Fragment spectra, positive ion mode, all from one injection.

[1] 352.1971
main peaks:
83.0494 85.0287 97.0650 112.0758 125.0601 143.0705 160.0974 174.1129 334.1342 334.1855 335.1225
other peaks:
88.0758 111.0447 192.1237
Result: Fragment formulas: 174.1129 C8H16NO3+, 85.0287 C4H5O2+. Ion formula probably C15H30NO8+. Confidence 0.90. Observed at 148 s.

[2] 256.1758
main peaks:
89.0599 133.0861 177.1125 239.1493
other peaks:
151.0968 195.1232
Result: pentaethylene glycol, OCCOCCOCCOCCOCCO; C10H22O6, [M+NH4]+. No standard was run. Confidence 0.91. Observed at 146 s.
Chance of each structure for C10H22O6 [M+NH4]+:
pentaethylene glycol, OCCOCCOCCOCCOCCO 0.91
other 0.09

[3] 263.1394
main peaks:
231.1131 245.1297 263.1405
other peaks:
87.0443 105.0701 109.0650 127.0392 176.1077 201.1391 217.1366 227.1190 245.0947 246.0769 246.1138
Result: Assigned ions: 245.1297 C14H17N2O2+, 231.1131 C13H15N2O2+. Ion formula probably C14H19N2O3+. Possibly formed in the source. Confidence 0.75. Observed at 166 s.

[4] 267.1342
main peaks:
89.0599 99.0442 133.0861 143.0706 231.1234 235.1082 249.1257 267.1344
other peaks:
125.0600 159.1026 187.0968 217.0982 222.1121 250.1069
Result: Composition C13H19N2O4+; not identified further. Confidence 0.91. Observed at 167 s.

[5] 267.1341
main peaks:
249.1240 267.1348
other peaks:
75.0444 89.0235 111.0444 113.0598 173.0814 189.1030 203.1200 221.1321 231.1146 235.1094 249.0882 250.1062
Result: Peaks explained: 249.1240 C13H17N2O3+, 89.0235 C3H5O3+, 75.0444 C3H7O2+. Composition C13H19N2O4+; not identified further. Confidence 0.95. Observed at 141 s.

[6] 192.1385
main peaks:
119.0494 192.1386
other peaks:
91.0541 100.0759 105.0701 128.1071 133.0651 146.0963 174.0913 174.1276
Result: Composition C12H18NO+; not identified further. Likely class: Benzene and substituted derivatives. Confidence 1.00. Observed at 130 s.

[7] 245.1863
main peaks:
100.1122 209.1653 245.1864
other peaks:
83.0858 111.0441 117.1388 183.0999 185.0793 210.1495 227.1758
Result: Likely formula C12H24N2O3 ([M+H]+, ion C12H25N2O3+). Confidence 0.99. Observed at 138 s.
Chance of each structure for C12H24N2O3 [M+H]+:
6-(6-aminohexylamino)-6-oxohexanoic acid, NCCCCCCNC(=O)CCCCC(=O)O (in silico) 0.22
other 0.78

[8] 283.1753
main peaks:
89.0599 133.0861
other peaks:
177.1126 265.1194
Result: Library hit: Hexaethylene glycol; C12H26O7; [M+H]+; OCCOCCOCCOCCOCCOCCO. (Organooxygen compounds). Observed at 174 s.

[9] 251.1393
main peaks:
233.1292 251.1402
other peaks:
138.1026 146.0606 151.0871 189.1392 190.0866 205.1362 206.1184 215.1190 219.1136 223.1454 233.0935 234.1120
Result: Composition C13H19N2O3+; not identified further. Confidence 0.95. Observed at 142 s.

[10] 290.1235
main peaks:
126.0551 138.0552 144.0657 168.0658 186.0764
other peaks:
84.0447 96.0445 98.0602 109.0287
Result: Peaks explained: 186.0764 C8H12NO4+, 168.0658 C8H10NO3+, 144.0657 C6H10NO3+, 138.0552 C7H8NO2+, 126.0551 C6H8NO2+, 98.0602 C5H8NO+. Composition C12H20NO7+; not identified further. Likely class: Organooxygen compounds. Confidence 1.00. Observed at 165 s.

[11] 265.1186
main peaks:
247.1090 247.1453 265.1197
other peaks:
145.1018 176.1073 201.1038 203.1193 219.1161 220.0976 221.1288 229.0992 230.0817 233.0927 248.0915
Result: Composition C13H17N2O4+; not identified further. Confidence 0.99. Observed at 143 s.

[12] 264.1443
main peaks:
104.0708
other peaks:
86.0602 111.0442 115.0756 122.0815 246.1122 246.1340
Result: Peaks explained: 246.1340 C11H20NO5+, 111.0442 C6H7O2+, 104.0708 C4H10NO2+, 86.0602 C4H8NO+. Likely formula C11H21NO6 ([M+H]+, ion C11H22NO6+). Confidence 0.91. Observed at 155 s.

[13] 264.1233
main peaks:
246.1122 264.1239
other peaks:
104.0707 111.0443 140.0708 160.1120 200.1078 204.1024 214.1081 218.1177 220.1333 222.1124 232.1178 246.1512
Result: Fragment formulas: 246.1122 C14H16NO3+, 222.1124 C12H16NO3+, 220.1333 C13H18NO2+, 218.1177 C13H16NO2+, 160.1120 C11H14N+, 104.0707 C4H10NO2+. Composition C14H18NO4+; not identified further. Confidence 1.00. Observed at 132 s.

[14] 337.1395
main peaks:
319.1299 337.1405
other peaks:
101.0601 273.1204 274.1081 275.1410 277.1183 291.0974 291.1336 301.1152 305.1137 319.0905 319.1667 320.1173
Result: Peaks explained: 319.1299 C16H19N2O5+, 305.1137 C15H17N2O5+, 291.1336 C15H19N2O4+, 291.0974 C14H15N2O5+. Likely formula C16H20N2O6 ([M+H]+, ion C16H21N2O6+). Confidence 0.76. Observed at 138 s.

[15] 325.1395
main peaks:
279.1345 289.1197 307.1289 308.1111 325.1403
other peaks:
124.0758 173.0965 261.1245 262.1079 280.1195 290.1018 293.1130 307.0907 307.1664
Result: Composition C15H21N2O6+; not identified further. Confidence 0.99. Observed at 149 s.

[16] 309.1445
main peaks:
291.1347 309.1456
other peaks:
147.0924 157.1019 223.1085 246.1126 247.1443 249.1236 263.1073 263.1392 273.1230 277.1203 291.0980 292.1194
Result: Composition C15H21N2O5+; not identified further. Confidence 0.99. Observed at 157 s.

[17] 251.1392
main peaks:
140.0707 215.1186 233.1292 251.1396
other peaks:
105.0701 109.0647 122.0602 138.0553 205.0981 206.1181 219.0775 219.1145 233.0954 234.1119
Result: Likely formula C13H18N2O3 ([M+H]+, ion C13H19N2O3+). Confidence 0.74. Observed at 168 s.

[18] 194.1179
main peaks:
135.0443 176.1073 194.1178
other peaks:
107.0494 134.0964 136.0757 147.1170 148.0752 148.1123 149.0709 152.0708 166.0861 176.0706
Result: Fragments: 176.1073 C11H14NO+, 135.0443 C8H7O2+. Composition C11H16NO2+; not identified further. Confidence 1.00. Observed at 136 s.

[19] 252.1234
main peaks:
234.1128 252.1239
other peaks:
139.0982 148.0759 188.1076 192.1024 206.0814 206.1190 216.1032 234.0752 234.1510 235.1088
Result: Likely formula C13H17NO4 ([M+H]+, ion C13H18NO4+). Confidence 0.94. Observed at 122 s.

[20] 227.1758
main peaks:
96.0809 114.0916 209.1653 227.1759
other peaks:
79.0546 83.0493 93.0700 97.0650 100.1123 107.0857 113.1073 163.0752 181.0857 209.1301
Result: Assigned ions: 209.1653 C12H21N2O+, 114.0916 C6H12NO+, 113.1073 C6H13N2+, 100.1123 C6H14N+, 96.0809 C6H10N+, 79.0546 C6H7+. Composition C12H23N2O2+; not identified further. Confidence 0.99. Observed at 156 s.

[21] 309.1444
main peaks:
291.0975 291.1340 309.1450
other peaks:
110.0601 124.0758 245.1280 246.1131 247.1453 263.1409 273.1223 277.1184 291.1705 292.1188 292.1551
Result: Composition C15H21N2O5+; not identified further. Confidence 0.99. Observed at 181 s.

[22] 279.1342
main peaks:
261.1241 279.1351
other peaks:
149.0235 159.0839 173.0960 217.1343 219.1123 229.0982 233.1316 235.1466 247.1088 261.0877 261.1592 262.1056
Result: Composition C14H19N2O4+; not identified further. Confidence 0.95. Observed at 154 s.

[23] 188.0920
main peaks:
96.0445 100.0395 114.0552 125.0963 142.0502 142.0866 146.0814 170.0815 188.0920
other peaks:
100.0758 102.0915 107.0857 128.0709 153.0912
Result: Fragments: 170.0815 C8H12NO3+, 146.0814 C6H12NO3+, 142.0866 C7H12NO2+, 142.0502 C6H8NO3+. Likely formula C8H13NO4 ([M+H]+, ion C8H14NO4+). Confidence 0.92. Observed at 164 s.

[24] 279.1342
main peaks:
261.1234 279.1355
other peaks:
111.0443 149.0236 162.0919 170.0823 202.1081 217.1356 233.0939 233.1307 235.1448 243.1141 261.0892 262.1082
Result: Composition C14H19N2O4+; not identified further. Confidence 0.95. Observed at 132 s.

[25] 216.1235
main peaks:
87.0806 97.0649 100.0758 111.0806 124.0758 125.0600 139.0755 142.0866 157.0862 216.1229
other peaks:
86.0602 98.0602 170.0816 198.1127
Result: Composition C10H18NO4+; not identified further. Confidence 1.00. Observed at 166 s.

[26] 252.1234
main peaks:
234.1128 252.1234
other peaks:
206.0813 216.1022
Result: Composition C13H18NO4+; not identified further. Confidence 1.00. Observed at 142 s.

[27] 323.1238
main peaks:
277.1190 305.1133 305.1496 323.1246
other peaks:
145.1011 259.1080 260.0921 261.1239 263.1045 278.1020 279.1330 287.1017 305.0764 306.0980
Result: Composition C15H19N2O6+; not identified further. Confidence 0.99. Observed at 119 s.

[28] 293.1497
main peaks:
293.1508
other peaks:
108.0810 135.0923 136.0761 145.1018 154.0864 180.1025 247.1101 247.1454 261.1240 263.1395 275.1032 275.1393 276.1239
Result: Peaks explained: 275.1393 C15H19N2O3+, 263.1395 C14H19N2O3+, 261.1240 C14H17N2O3+, 247.1454 C14H19N2O2+, 136.0761 C8H10NO+, 135.0923 C8H11N2+. Composition C15H21N2O4+; not identified further. Confidence 0.94. Observed at 147 s.

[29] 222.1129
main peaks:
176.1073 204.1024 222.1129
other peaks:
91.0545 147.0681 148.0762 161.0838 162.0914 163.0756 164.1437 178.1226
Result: Peaks explained: 204.1024 C12H14NO2+, 176.1073 C11H14NO+, 163.0756 C10H11O2+, 162.0914 C10H12NO+. Composition C12H16NO3+; not identified further. Confidence 1.00. Observed at 153 s.

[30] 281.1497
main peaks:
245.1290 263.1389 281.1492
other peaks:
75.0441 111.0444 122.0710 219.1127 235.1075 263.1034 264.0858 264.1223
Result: Composition C14H21N2O4+; not identified further. Confidence 0.99. Observed at 136 s.
Chance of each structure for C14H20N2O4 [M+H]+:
NCCCC(NC(Cc1ccccc1)C(=O)O)C(=O)O 0.16
2,5-bis(propylamino)terephthalic acid, CCCNc1cc(C(=O)O)c(NCCC)cc1C(=O)O 0.09
other 0.75

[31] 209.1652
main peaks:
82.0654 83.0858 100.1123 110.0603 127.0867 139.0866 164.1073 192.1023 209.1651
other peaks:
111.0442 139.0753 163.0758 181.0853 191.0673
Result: Composition C12H21N2O+; not identified further. Confidence 0.96. Observed at 178 s.

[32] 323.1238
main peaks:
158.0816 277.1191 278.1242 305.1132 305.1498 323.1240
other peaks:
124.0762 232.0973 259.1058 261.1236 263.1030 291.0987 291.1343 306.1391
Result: Composition C15H19N2O6+; not identified further. Confidence 0.99. Observed at 155 s.

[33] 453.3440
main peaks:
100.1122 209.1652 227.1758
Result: Composition C24H45N4O4+; not identified further. Confidence 0.91. Observed at 180 s.

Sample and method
Source given for the study: environmental samples
Mass spectrometer: Q Exactive
Study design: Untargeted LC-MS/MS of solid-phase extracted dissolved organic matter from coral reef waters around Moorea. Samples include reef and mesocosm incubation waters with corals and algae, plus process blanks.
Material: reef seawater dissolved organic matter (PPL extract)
Setting: coral reef, Moorea
Extract: solid-phase extraction (PPL)
Project: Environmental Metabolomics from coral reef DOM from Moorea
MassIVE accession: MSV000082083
